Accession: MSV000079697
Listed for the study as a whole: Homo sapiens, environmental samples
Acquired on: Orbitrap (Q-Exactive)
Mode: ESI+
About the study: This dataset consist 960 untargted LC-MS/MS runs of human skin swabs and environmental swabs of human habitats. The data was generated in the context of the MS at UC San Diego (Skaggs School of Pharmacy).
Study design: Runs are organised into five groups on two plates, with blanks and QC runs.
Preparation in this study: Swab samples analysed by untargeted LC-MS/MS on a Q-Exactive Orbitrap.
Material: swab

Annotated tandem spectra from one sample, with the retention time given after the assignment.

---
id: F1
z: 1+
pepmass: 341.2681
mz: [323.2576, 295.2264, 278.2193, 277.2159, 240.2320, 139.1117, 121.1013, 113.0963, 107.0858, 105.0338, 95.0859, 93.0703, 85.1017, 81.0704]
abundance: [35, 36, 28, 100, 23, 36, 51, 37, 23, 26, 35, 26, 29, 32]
C20H37O4+; most likely C20H36O4 as [M+H]+. No structure assigned. It comes off at 5.0 min.
Peaks:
- m/z 81.0704 C6H9+
- m/z 85.1017 C6H13+
- m/z 93.0703 C7H9+
- m/z 95.0859 C7H11+
- m/z 105.0338 C7H5O+
- m/z 107.0858 C8H11+
- m/z 113.0963 C7H13O+
- m/z 121.1013 C9H13+
- m/z 139.1117 C9H15O+
- m/z 277.2159 C18H29O2+
- m/z 295.2264 C18H31O3+
- m/z 323.2576 C20H35O3+

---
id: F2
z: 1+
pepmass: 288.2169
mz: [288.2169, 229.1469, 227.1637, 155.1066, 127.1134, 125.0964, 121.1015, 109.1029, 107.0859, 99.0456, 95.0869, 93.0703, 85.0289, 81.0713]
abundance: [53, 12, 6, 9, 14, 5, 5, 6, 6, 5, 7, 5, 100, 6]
The ion is C15H30NO4+. It comes off at 3.4 min.
Peaks:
- m/z 85.0289 C4H5O2+
- m/z 93.0703 C7H9+
- m/z 107.0859 C8H11+
- m/z 121.1015 C9H13+
- m/z 125.0964 C8H13O+
- m/z 155.1066 C9H15O2+
- m/z 227.1637 C13H23O3+
- m/z 288.2169 C15H30NO4+ (precursor)

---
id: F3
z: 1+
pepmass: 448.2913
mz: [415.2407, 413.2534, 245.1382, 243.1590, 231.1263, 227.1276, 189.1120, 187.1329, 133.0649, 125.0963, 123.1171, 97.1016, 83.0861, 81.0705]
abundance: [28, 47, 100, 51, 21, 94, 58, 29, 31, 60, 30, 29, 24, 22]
The ion is C22H42NO8+. It comes off at 4.4 min.
Peaks:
- m/z 81.0705 C6H9+
- m/z 83.0861 C6H11+
- m/z 97.1016 C7H13+
- m/z 123.1171 C9H15+
- m/z 125.0963 C8H13O+
- m/z 133.0649 C9H9O+
- m/z 187.1329 C10H19O3+
- m/z 189.1120 C9H17O4+
- m/z 227.1276 C12H19O4+
- m/z 231.1263 C14H17NO2+•
- m/z 243.1590 C13H23O4+
- m/z 245.1382 C12H21O5+
- m/z 413.2534 C22H37O7+

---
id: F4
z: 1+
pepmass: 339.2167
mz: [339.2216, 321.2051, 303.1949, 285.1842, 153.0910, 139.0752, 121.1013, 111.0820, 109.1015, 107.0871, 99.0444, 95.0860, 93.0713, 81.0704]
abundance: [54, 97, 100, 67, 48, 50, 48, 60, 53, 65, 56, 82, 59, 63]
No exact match. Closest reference: FA 18:2;O3 ([M+H-H2O]+ 311.2217), shifted by +27.9949 (+CO). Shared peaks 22, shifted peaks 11. Ion formula C19H31O5+. The scaffold is a hypothesis. It comes off at 4.3 min.
Peaks:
- m/z 81.0704 C6H9+
- m/z 95.0860 C7H11+
- m/z 109.1015 C8H13+
- m/z 121.1013 C9H13+
- m/z 139.0752 C8H11O2+
- m/z 153.0910 C9H13O2+
- m/z 285.1842 C19H25O2+
- m/z 303.1949 C19H27O3+
- m/z 321.2051 C19H29O4+

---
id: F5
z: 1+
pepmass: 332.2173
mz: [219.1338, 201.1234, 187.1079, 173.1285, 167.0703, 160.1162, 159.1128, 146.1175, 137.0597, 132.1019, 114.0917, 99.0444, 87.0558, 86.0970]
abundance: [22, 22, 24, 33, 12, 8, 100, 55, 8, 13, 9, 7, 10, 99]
C15H30N3O5+; most likely C15H29N3O5 as [M+H]+. No structure assigned. It comes off at 2.4 min.
Peaks:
- m/z 86.0970 C5H12N+
- m/z 87.0558 C3H7N2O+
- m/z 99.0444 C5H7O2+
- m/z 114.0917 C6H12NO+
- m/z 132.1019 C6H14NO2+
- m/z 137.0597 C8H9O2+
- m/z 146.1175 C7H16NO2+
- m/z 159.1128 C7H15N2O2+
- m/z 167.0703 C9H11O3+
- m/z 173.1285 C8H17N2O2+
- m/z 187.1079 C8H15N2O3+
- m/z 201.1234 C9H17N2O3+
- m/z 219.1338 C9H19N2O4+

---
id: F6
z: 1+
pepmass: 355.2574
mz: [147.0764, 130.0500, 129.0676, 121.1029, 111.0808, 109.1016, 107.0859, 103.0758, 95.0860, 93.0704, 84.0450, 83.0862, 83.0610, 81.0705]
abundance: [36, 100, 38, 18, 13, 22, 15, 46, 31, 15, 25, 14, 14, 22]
C19H35N2O4+; most likely C19H34N2O4 as [M+H]+. No structure assigned. Likely class: Carboxylic acids and derivatives. It comes off at 5.0 min.
Peaks:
- m/z 81.0705 C6H9+
- m/z 83.0610 C4H7N2+
- m/z 83.0862 C6H11+
- m/z 84.0450 C4H6NO+
- m/z 93.0704 C7H9+
- m/z 95.0860 C7H11+
- m/z 103.0758 C5H11O2+
- m/z 107.0859 C8H11+
- m/z 109.1016 C8H13+
- m/z 111.0808 C7H11O+
- m/z 130.0500 C5H8NO3+
- m/z 147.0764 C5H11N2O3+

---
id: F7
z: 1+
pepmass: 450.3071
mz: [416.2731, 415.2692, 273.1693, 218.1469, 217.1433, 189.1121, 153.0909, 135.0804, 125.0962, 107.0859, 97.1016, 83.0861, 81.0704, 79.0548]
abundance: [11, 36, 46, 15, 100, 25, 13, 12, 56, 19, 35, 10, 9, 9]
The ion is C22H44NO8+. It comes off at 4.7 min.
Peaks:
- m/z 79.0548 C6H7+
- m/z 81.0704 C6H9+
- m/z 83.0861 C6H11+
- m/z 97.1016 C7H13+
- m/z 107.0859 C8H11+
- m/z 125.0962 C8H13O+
- m/z 135.0804 C9H11O+
- m/z 153.0909 C9H13O2+
- m/z 189.1121 C9H17O4+
- m/z 217.1433 C11H21O4+
- m/z 273.1693 C14H25O5+
- m/z 415.2692 C22H39O7+

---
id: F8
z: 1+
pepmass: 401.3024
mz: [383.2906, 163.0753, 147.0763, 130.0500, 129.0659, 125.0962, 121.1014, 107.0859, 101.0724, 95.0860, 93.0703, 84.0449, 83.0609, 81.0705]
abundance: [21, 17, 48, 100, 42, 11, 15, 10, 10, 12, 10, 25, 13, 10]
C21H41N2O5+; most likely C21H40N2O5 as [M+H]+. No structure assigned. Likely class: Carboxylic acids and derivatives. It comes off at 4.8 min.
Peaks:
- m/z 81.0705 C6H9+
- m/z 83.0609 C4H7N2+
- m/z 84.0449 C4H6NO+
- m/z 93.0703 C7H9+
- m/z 95.0860 C7H11+
- m/z 107.0859 C8H11+
- m/z 121.1014 C9H13+
- m/z 125.0962 C8H13O+
- m/z 129.0659 C5H9N2O2+
- m/z 130.0500 C5H8NO3+
- m/z 147.0763 C5H11N2O3+
- m/z 163.0753 C10H11O2+
- m/z 383.2906 C21H39N2O4+

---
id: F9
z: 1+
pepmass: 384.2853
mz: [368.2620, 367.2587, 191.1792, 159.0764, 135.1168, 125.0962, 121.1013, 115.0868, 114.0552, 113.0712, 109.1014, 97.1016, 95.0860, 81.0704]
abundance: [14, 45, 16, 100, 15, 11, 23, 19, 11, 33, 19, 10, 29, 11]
C20H37N3O4, seen as [M+H]+: FA 14:1 amide of citrulline. The chain is known only by its carbons and double bonds. Class: N-acyl amide. It comes off at 4.9 min.
Peaks:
- m/z 81.0704 C6H9+
- m/z 95.0860 C7H11+
- m/z 97.1016 C7H13+
- m/z 109.1014 C8H13+
- m/z 113.0712 C5H9N2O+
- m/z 114.0552 C5H8NO2+
- m/z 115.0868 C5H11N2O+
- m/z 121.1013 C9H13+
- m/z 125.0962 C8H13O+
- m/z 135.1168 C10H15+
- m/z 159.0764 C6H11N2O3+
- m/z 191.1792 C14H23+
- m/z 367.2587 C20H35N2O4+

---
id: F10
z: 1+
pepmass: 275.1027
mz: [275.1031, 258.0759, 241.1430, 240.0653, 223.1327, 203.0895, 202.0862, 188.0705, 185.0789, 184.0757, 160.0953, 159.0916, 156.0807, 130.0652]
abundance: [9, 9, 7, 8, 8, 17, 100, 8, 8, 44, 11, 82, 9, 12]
Formula C14H14N2O4 ([M+H]+), rings plus double bonds: 9. No structure assigned. It comes off at 2.2 min.
Peaks:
- m/z 130.0652 C9H8N+
- m/z 156.0807 C11H10N+
- m/z 159.0916 C10H11N2+
- m/z 184.0757 C12H10NO+
- m/z 188.0705 C11H10NO2+
- m/z 202.0862 C12H12NO2+
- m/z 240.0653 C14H10NO3+
- m/z 258.0759 C14H12NO4+
- m/z 275.1031 C14H15N2O4+ (precursor)

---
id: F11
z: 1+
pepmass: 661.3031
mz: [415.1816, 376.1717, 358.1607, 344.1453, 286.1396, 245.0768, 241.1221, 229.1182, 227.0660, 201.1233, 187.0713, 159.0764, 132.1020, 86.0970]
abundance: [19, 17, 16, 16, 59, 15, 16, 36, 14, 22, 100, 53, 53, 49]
C27H45N6O13+; most likely C27H44N6O13 as [M+H]+. No structure assigned. It comes off at 2.2 min.
Peaks:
- m/z 86.0970 C5H12N+
- m/z 132.1020 C6H14NO2+
- m/z 159.0764 C6H11N2O3+
- m/z 187.0713 C7H11N2O4+
- m/z 201.1233 C9H17N2O3+
- m/z 227.0660 C9H11N2O5+
- m/z 229.1182 C10H17N2O4+
- m/z 241.1221 C16H17O2+
- m/z 245.0768 C9H13N2O6+
- m/z 286.1396 C12H20N3O5+
- m/z 376.1717 C15H26N3O8+

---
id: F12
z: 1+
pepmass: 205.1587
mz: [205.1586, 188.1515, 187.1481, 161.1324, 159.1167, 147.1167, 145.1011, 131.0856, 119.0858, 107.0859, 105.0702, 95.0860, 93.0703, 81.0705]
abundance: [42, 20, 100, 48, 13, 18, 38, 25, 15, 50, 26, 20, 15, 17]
The ion is C14H21O+. It comes off at 5.0 min.
Peaks:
- m/z 81.0705 C6H9+
- m/z 93.0703 C7H9+
- m/z 95.0860 C7H11+
- m/z 105.0702 C8H9+
- m/z 107.0859 C8H11+
- m/z 119.0858 C9H11+
- m/z 131.0856 C10H11+
- m/z 145.1011 C11H13+
- m/z 147.1167 C11H15+
- m/z 159.1167 C12H15+
- m/z 161.1324 C12H17+
- m/z 187.1481 C14H19+
- m/z 205.1586 C14H21O+ (precursor)

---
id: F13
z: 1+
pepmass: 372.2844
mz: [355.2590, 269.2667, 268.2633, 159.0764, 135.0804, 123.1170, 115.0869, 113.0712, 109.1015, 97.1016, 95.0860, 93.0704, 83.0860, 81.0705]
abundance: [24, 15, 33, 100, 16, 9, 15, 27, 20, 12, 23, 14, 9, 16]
Tentative composition C19H38N3O4+. Likely class: Carboxylic acids and derivatives. It comes off at 4.8 min.
Peaks:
- m/z 81.0705 C6H9+
- m/z 83.0860 C6H11+
- m/z 93.0704 C7H9+
- m/z 95.0860 C7H11+
- m/z 97.1016 C7H13+
- m/z 109.1015 C8H13+
- m/z 113.0712 C5H9N2O+
- m/z 115.0869 C5H11N2O+
- m/z 123.1170 C9H15+
- m/z 135.0804 C9H11O+
- m/z 159.0764 C6H11N2O3+
- m/z 268.2633 C17H34NO+
- m/z 355.2590 C19H35N2O4+

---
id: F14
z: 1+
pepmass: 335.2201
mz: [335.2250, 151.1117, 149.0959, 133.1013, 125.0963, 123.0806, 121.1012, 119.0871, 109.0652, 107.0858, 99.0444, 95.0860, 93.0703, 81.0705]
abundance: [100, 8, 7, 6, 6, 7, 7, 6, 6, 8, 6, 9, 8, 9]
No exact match. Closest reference: FA 18:3;O2 ([M+H-H2O]+ 293.2111), shifted by +42.0106 (+C2H2O). 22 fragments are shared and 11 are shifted. That gives C20H31O4+. The formula is firmer than the structure. It comes off at 4.3 min.
Peaks:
- m/z 81.0705 C6H9+
- m/z 93.0703 C7H9+
- m/z 95.0860 C7H11+
- m/z 107.0858 C8H11+
- m/z 109.0652 C7H9O+
- m/z 121.1012 C9H13+
- m/z 123.0806 C8H11O+
- m/z 125.0963 C8H13O+
- m/z 133.1013 C10H13+
- m/z 149.0959 C10H13O+
- m/z 151.1117 C10H15O+
- m/z 335.2250 C20H31O4+ (precursor)

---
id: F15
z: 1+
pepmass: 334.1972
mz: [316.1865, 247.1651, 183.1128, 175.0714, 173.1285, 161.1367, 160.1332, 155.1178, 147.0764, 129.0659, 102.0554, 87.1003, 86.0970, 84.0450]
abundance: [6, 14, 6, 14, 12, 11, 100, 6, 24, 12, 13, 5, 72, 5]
C14H28N3O6+; most likely C14H27N3O6 as [M+H]+. No structure assigned. Likely class: Polypeptides. It comes off at 2.2 min.
Peaks:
- m/z 84.0450 C4H6NO+
- m/z 86.0970 C5H12N+
- m/z 102.0554 C4H8NO2+
- m/z 129.0659 C5H9N2O2+
- m/z 147.0764 C5H11N2O3+
- m/z 155.1178 C8H15N2O+
- m/z 160.1332 C8H18NO2+
- m/z 173.1285 C8H17N2O2+
- m/z 175.0714 C6H11N2O4+
- m/z 183.1128 C9H15N2O2+
- m/z 247.1651 C11H23N2O4+
- m/z 316.1865 C14H26N3O5+
Possible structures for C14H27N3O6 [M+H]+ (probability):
- CCOC(=O)C(CC(C)C)NC(=O)C(CO)NC(=O)C(N)CO (in silico): 0.12
- something else: 0.88

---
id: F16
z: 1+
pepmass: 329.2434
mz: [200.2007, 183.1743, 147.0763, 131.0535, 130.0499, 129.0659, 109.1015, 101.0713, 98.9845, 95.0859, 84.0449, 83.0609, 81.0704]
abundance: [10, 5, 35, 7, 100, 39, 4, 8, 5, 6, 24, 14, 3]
[M+H]+ of C17H32N2O4; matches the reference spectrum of CCCCCCCCCCCC(=O)NC(CCC(N)=O)C(=O)O. Chain isomers are possible. It comes off at 4.7 min.
Peaks:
- m/z 81.0704 C6H9+
- m/z 83.0609 C4H7N2+
- m/z 84.0449 C4H6NO+
- m/z 95.0859 C7H11+
- m/z 101.0713 C4H9N2O+
- m/z 109.1015 C8H13+
- m/z 129.0659 C5H9N2O2+
- m/z 130.0499 C5H8NO3+
- m/z 147.0763 C5H11N2O3+
- m/z 183.1743 C12H23O+
- m/z 200.2007 C12H26NO+

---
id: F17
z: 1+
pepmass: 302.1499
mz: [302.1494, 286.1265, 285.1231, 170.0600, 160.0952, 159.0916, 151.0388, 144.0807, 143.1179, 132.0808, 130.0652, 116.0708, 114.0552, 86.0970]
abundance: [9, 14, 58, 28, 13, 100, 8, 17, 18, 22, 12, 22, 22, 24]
Level 3: C16H19N3O3 | [M+H]+ | trp-pro or isomer | NC(Cc1c[nH]c2ccccc12)C(=O)N1CCCC1C(=O)O. It comes off at 2.2 min.
Peaks:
- m/z 132.0808 C9H10N+
- m/z 144.0807 C10H10N+
- m/z 159.0916 C10H11N2+
- m/z 170.0600 C11H8NO+
- m/z 285.1231 C16H17N2O3+
- m/z 302.1494 C16H20N3O3+ (precursor)

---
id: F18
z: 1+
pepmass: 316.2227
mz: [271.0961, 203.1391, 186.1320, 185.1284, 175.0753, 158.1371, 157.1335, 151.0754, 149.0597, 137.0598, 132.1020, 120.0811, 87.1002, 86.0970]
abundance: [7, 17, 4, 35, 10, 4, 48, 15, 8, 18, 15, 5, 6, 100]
C15H30N3O4+; most likely C15H29N3O4 as [M+H]+. No structure assigned. It comes off at 2.3 min.
Peaks:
- m/z 86.0970 C5H12N+
- m/z 120.0811 C8H10N+
- m/z 132.1020 C6H14NO2+
- m/z 137.0598 C8H9O2+
- m/z 149.0597 C9H9O2+
- m/z 151.0754 C9H11O2+
- m/z 157.1335 C8H17N2O+
- m/z 185.1284 C9H17N2O2+
- m/z 203.1391 C9H19N2O3+
Possible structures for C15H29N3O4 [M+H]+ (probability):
- Ala-Ile-Ile, CCC(C)C(NC(=O)C(NC(=O)C(C)N)C(C)CC)C(=O)O: 0.08
- Ala-Ile-Leu, CCC(C)C(NC(=O)C(C)N)C(=O)NC(CC(C)C)C(=O)O: 0.06
- Ala-Leu-Ile, CCC(C)C(NC(=O)C(CC(C)C)NC(=O)C(C)N)C(=O)O: 0.05
- Ala-Leu-Leu, CC(C)CC(NC(=O)C(CC(C)C)NC(=O)C(C)N)C(=O)O: 0.03
- something else: 0.78

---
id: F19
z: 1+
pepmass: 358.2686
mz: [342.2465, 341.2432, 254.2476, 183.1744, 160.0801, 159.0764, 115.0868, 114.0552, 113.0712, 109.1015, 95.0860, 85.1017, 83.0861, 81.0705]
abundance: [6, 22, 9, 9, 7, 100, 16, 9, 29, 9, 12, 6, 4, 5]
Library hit: Citrulline-C12:0; C18H35N3O4; [M+H]+; CCCCCCCCCCCC(=O)NC(CCCNC(N)=O)C(=O)O. Branching and double-bond position are not determined by this spectrum. It comes off at 4.6 min.
Peaks:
- m/z 81.0705 C6H9+
- m/z 83.0861 C6H11+
- m/z 85.1017 C6H13+
- m/z 95.0860 C7H11+
- m/z 109.1015 C8H13+
- m/z 113.0712 C5H9N2O+
- m/z 114.0552 C5H8NO2+
- m/z 115.0868 C5H11N2O+
- m/z 159.0764 C6H11N2O3+
- m/z 183.1744 C12H23O+
- m/z 254.2476 C16H32NO+
- m/z 341.2432 C18H33N2O4+
